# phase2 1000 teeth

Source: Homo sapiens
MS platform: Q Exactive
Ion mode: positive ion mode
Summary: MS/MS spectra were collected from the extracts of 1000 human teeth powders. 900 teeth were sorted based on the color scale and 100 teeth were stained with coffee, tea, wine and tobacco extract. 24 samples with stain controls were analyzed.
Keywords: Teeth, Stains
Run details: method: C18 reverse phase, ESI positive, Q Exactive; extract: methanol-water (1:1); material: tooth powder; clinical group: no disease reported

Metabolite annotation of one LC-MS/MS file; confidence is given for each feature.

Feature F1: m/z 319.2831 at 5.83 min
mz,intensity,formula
191.1788,1,
151.0962,34,C6H15O4+ loss of C12H24
133.0856,20,
111.1169,1,C8H15+
109.1008,1,
107.0701,5,C4H11O3+
99.1167,1,C7H15+
97.1007,2,C7H13+
95.0853,1,
89.0596,100,
85.1011,19,C6H13+
83.0854,1,
81.0698,1,
What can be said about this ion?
Level 2: Triethylene Glycol Monododecyl Ether | C18H38O4 | [M+H]+ | CCCCCCCCCCCCOCCOCCOCCO Chain isomers are possible.

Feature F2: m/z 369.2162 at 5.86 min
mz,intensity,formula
369.2167,35,C22H29N2O3+ (precursor)
219.1125,52,C12H15N2O2+ loss of C10H14O
193.1329,1,
177.0654,100,C9H9N2O2+ loss of C13H20O
154.0777,1,
135.0437,7,C8H7O2+
109.0645,3,
105.0696,19,C8H9+
Annotation?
Ion C22H29N2O3+, likely [M+H]+ of C22H28N2O3; structure open.

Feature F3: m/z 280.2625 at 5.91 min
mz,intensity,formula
280.2625,82,C18H34NO+ (precursor)
263.2361,100,C18H31O+ loss of NH3
245.2257,78,C18H29+ loss of H2O + NH3
189.1630,9,
179.1790,14,C13H23+ loss of C5H11NO
177.1635,7,C13H21+ loss of C5H13NO
175.1479,18,
165.1633,18,C12H21+ loss of C6H13NO
163.1478,17,C12H19+ loss of C6H15NO
161.1321,21,
151.1477,13,C11H19+ loss of C7H15NO
149.1321,20,C11H17+ loss of C7H17NO
147.1165,24,C11H15+ loss of C7H19NO
142.1222,8,C8H16NO+ loss of C10H18
137.1322,16,C10H17+ loss of C8H17NO
135.1165,23,C10H15+ loss of C8H19NO
133.1009,25,C10H13+ loss of C8H21NO
128.1067,12,C7H14NO+ loss of C11H20
123.1166,30,C9H15+ loss of C9H19NO
121.1008,24,C9H13+ loss of C9H21NO
119.0853,16,C9H11+ loss of C9H23NO
114.0911,12,C6H12NO+ loss of C12H22
111.1165,11,C8H15+ loss of C10H19NO
111.0802,11,C7H11O+ loss of C11H23N
109.1009,50,C8H13+ loss of C10H21NO
107.0853,16,C8H11+ loss of C10H23NO
105.0696,12,C8H9+ loss of C10H25NO
100.0755,15,C5H10NO+ loss of C13H24
97.1010,31,C7H13+ loss of C11H21NO
97.0644,10,C6H9O+ loss of C12H25N
95.0853,80,C7H11+ loss of C11H23NO
93.0697,15,C7H9+ loss of C11H25NO
91.0540,8,C7H7+ loss of C11H27NO
83.0855,38,C6H11+ loss of C12H23NO
81.0698,59,C6H9+ loss of C12H25NO
79.0541,7,C6H7+
Identity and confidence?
Composition C18H34NO+; not identified further.

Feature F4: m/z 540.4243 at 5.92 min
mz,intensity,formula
540.4244,57,C31H58NO6+ (precursor)
366.3356,4,C23H44NO2+ loss of C8H14O4
340.3203,100,C21H42NO2+
300.2888,2,
283.2622,52,C18H35O2+
128.1065,2,
123.1165,28,C9H15+
102.0911,26,C5H12NO+
95.0855,2,
85.1011,2,
84.0808,5,C5H10N+
81.0698,10,C6H9+
Best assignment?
Composition C31H58NO6+; not identified further.

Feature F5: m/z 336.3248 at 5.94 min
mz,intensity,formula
336.3244,41,C22H42NO+ (precursor)
319.2988,85,C22H39O+ loss of NH3
301.2880,50,C22H37+ loss of H2O + NH3
175.1480,19,C13H19+ loss of C9H23NO
165.1634,8,C12H21+ loss of C10H21NO
163.1479,8,C12H19+ loss of C10H23NO
161.1320,21,C12H17+ loss of C10H25NO
149.1324,16,C11H17+ loss of C11H25NO
147.1167,22,C11H15+ loss of C11H27NO
139.1113,8,C9H15O+ loss of C13H27N
137.1318,15,C10H17+ loss of C12H25NO
137.0956,9,C9H13O+ loss of C13H29N
135.1166,26,C10H15+
133.1007,20,C10H13+
128.1068,12,C7H14NO+
125.0957,10,C8H13O+
123.1166,33,C9H15+
121.1009,34,C9H13+
119.0852,18,C9H11+
114.0909,19,C6H12NO+
111.1167,12,C8H15+
111.0801,15,C7H11O+
109.1009,63,C8H13+
107.0852,20,C8H11+
105.0696,16,C8H9+
100.0755,12,C5H10NO+
97.1010,49,C7H13+
97.0646,13,C6H9O+
95.0854,100,C7H11+
93.0696,15,C7H9+
91.0540,11,C7H7+
86.0599,9,C4H8NO+
85.1012,11,C6H13+
83.0854,56,C6H11+
81.0699,84,C6H9+
79.0543,11,C6H7+
Annotation?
Ion C22H42NO+, likely [M+H]+ of C22H41NO; structure open.

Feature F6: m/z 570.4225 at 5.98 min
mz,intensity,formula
497.3362,3,
441.2739,34,C26H37N2O4+ loss of C8H19N
385.2114,26,C22H29N2O4+ loss of C12H27N
371.2270,27,
329.1486,28,C18H21N2O4+
327.1996,4,
293.2215,2,
283.1742,4,
239.1483,2,
237.1593,41,C13H21N2O2+
221.1377,2,
219.1740,9,C15H23O+ (piece *Cc1cc(C(C)(C)C)c(O)c(C(C)(C)C)c1)
195.1224,1,
181.0968,54,C9H13N2O2+
177.1119,21,
163.1115,4,C11H15O+
149.0594,5,C9H9O2+
133.0856,70,
131.0696,2,
107.0701,2,
107.0487,3,
89.0596,100,
87.0439,4,
85.1011,1,
What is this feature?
Best structure, with high confidence: Antioxidant 1024, CC(C)(C)c1cc(CCC(=O)NNC(=O)CCc2cc(C(C)(C)C)c(O)c(C(C)(C)C)c2)cc(C(C)(C)C)c1O (C34H52N2O4, [M+NH4]+).
Candidates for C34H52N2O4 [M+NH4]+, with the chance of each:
- Antioxidant 1024, CC(C)(C)c1cc(CCC(=O)NNC(=O)CCc2cc(C(C)(C)C)c(O)c(C(C)(C)C)c2)cc(C(C)(C)C)c1O: 92%
- something else: 8%

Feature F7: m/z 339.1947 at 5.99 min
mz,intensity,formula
321.2774,4,
195.1373,4,
189.1271,100,C13H17O+ loss of C9H10O2
171.1164,13,C13H15+ loss of C9H12O3
163.1478,2,
156.0935,3,
149.1320,3,
145.1007,8,C11H13+ loss of C11H14O3
133.0645,66,C9H9O+
123.1166,2,
121.1008,1,
119.0855,6,C9H11+
109.1012,4,
107.0854,1,
105.0699,3,
97.1010,1,
95.0854,4,C7H11+
93.0699,1,
83.0855,1,
81.0701,4,
Annotation?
Tentative composition C22H27O3+.

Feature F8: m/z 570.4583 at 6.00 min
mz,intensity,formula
441.2736,5,
385.2107,2,
371.2271,33,C16H35O9+ loss of C13H29N
361.1087,2,
329.1507,2,
327.2014,2,
283.1742,4,C12H27O7+
239.1491,2,
237.1600,7,
221.1379,1,
181.0966,8,
177.1119,27,C8H17O4+
161.1312,1,
133.0857,75,C6H13O3+
132.0147,1,
131.0704,2,
107.0700,2,
89.0596,100,C4H9O2+
87.0440,2,
What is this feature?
Ion C29H64NO9+, likely [M+NH4]+ of C29H60O9; structure open.
Candidates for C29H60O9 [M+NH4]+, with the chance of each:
- CCCCCCCCCCCC(C)OCCOCCOCCOCCOCCOCCOCCOCCO: 26%
- CCCCCCCCCCCCCOCCOCCOCCOCCOCCOCCOCCOCCO: 14%
- CCCCCCCCCCC(CC)OCCOCCOCCOCCOCCOCCOCCOCCO (in silico): 4%
- CCCCCCC(CCCCCC)OCCOCCOCCOCCOCCOCCOCCOCCO (in silico): 3%
- something else: 53%

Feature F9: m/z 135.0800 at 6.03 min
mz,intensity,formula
135.0801,63,C9H11O+ (precursor)
107.0852,5,C8H11+ loss of CO
107.0489,100,C7H7O+ loss of C2H4
105.0445,1,
95.0490,45,C6H7O+ loss of C3H4
91.0541,2,
81.0335,1,
79.0543,2,
77.0385,1,
Identity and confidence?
Composition C9H11O+; not identified further. Class: Phenol ethers.

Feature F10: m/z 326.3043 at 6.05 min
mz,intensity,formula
326.3036,4,C20H40NO2+ (precursor)
309.2776,2,
284.1631,1,
241.1580,9,
225.1268,1,
223.1475,1,
199.1111,34,
181.1006,3,
178.1221,1,
152.0702,1,
151.1113,2,
149.0957,8,C10H13O+ loss of C10H27NO
133.1007,4,
121.1008,1,
121.0644,2,
109.0645,13,C7H9O+
105.0696,100,C8H9+
103.0540,1,
93.0696,2,
91.0540,2,
79.0542,2,
What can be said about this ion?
Composition C20H40NO2+; not identified further.

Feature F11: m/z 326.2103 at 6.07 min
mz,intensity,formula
326.2105,100,C21H28NO2+ (precursor)
309.2784,1,
284.1631,1,
241.1581,6,C17H21O+ loss of C4H7NO
223.1478,1,
199.1112,24,C14H15O+ loss of C7H13NO
186.2212,1,
181.1007,2,
178.1224,1,
152.0702,1,
151.1114,1,
149.0958,6,C10H13O+ loss of C11H15NO
133.1008,3,
121.1007,1,
121.0644,2,
109.0645,9,C7H9O+
105.0696,72,C8H9+
103.0540,1,
93.0697,1,
91.0540,1,
79.0542,1,
What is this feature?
Composition C21H28NO2+; not identified further.

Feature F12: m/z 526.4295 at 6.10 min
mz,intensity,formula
526.4300,2,C27H60NO8+ (precursor)
509.4035,13,C27H57O8+ loss of NH3
508.2200,1,
484.1922,2,
376.1299,3,
348.0906,7,
334.1011,3,
334.0420,1,
327.2009,12,C14H31O8+ loss of C13H29N
315.2886,2,
283.1740,3,
271.2639,2,
239.1488,2,
227.2365,2,
224.0470,25,
221.1386,2,
198.9728,1,
195.1218,1,
183.2113,2,
179.0699,6,C10H11O3+
177.1118,20,
152.0829,1,
133.0856,63,
125.1311,1,
123.0803,2,
119.0848,1,
117.0907,3,
111.1166,2,
109.0646,12,C7H9O+
97.1010,2,
95.0853,2,
89.0596,100,
87.0440,2,
85.1011,14,C6H13+
80.9475,1,
Annotation?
Ion C27H60NO8+, likely [M+NH4]+ of C27H56O8; structure open.
Candidates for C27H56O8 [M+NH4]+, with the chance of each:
- CCCCCCCCCCCCCOCCOCCOCCOCCOCCOCCOCCO: 19%
- CCCCCCCCCCCC(C)OCCOCCOCCOCCOCCOCCOCCO (in silico): 10%
- something else: 71%

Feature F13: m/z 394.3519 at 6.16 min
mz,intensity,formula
377.3254,41,C21H45O5+ loss of NH3
353.1717,2,
271.2622,3,
195.1223,55,C8H19O5+ loss of C13H29N
177.1118,11,
151.0963,8,C6H15O4+
133.0856,49,
111.1166,2,
107.0702,8,C4H11O3+
99.1162,1,
97.1011,3,
89.0596,100,
85.1011,14,C6H13+
83.0855,2,
What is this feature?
Ion C21H48NO5+, likely [M+NH4]+ of C21H44O5; structure open.
Candidates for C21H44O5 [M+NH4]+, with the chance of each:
- 2-[2-[2-(2-tridecoxyethoxy)ethoxy]ethoxy]ethanol, CCCCCCCCCCCCCOCCOCCOCCOCCO: 13%
- 2-[2-[2-(2-tridecan-7-yloxyethoxy)ethoxy]ethoxy]ethanol, CCCCCCC(CCCCCC)OCCOCCOCCOCCO: 6%
- CCCCCCCCCCCC(C)OCCOCCOCCOCCO (in silico): 4%
- something else: 77%

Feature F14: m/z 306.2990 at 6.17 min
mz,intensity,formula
289.2729,17,C17H37O3+ loss of NH3
260.2451,1,
113.0593,3,
111.1165,1,
107.0701,100,C4H11O3+ loss of C13H29N
99.1165,2,
97.1010,2,
89.0596,74,
85.1011,19,C6H13+
83.0855,1,
What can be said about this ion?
Ion C17H40NO3+, likely [M+NH4]+ of C17H36O3; structure open. Class: Organooxygen compounds.
Candidates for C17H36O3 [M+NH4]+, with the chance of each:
- 2-(2-tridecoxyethoxy)ethanol, CCCCCCCCCCCCCOCCOCCO: 16%
- 2-[2-(11-methyldodecoxy)ethoxy]ethanol, CC(C)CCCCCCCCCCOCCOCCO: 8%
- CCC(C)CCCCCCCCCOCCOCCO (in silico): 3%
- something else: 73%

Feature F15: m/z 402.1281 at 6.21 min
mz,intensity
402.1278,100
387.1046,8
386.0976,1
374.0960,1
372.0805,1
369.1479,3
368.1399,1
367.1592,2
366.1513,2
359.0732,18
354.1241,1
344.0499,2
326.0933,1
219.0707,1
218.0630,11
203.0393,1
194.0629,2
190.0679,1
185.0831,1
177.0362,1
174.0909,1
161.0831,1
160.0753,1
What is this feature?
Not annotated.

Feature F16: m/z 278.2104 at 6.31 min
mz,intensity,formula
278.2104,100,C17H28NO2+ (precursor)
166.0858,67,C9H12NO2+ loss of C8H16
151.0624,22,C8H9NO2+•
150.0544,1,C8H8NO2+ loss of C9H20
122.0961,1,C8H12N+ loss of C9H16O2
107.0726,1,
What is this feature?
2-Ethylhexyl 4-(dimethylamino)benzoate, C17H27NO2, [M+H]+, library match (level 2). SMILES CCCCC(CC)COC(=O)c1ccc(N(C)C)cc1 The isomer Terbucarb (CNC(=O)Oc1c(C(C)(C)C)cc(C)cc1C(C)(C)C) fits about as well.

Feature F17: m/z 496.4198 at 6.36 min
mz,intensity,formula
419.2500,1,
346.1562,8,
283.1744,64,C12H27O7+
239.1477,5,C10H23O6+
195.1223,4,
177.1118,22,
151.0955,1,
133.0857,70,
107.0702,3,
89.0596,100,
87.0441,1,
What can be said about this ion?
Ion C26H58NO7+, likely [M+NH4]+ of C26H54O7; structure open. Class: Organooxygen compounds.
Candidates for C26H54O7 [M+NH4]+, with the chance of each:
- 3,6,9,12,15,18-Hexaoxadotriacontan-1-ol, CCCCCCCCCCCCCCOCCOCCOCCOCCOCCOCCO: 30%
- CCCCCCCCCCCCC(C)OCCOCCOCCOCCOCCOCCO (in silico): 7%
- something else: 63%

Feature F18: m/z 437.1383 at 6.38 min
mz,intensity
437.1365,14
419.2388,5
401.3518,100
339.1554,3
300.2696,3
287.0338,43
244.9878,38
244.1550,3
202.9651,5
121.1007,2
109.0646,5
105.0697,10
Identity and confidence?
No confident match or formula.
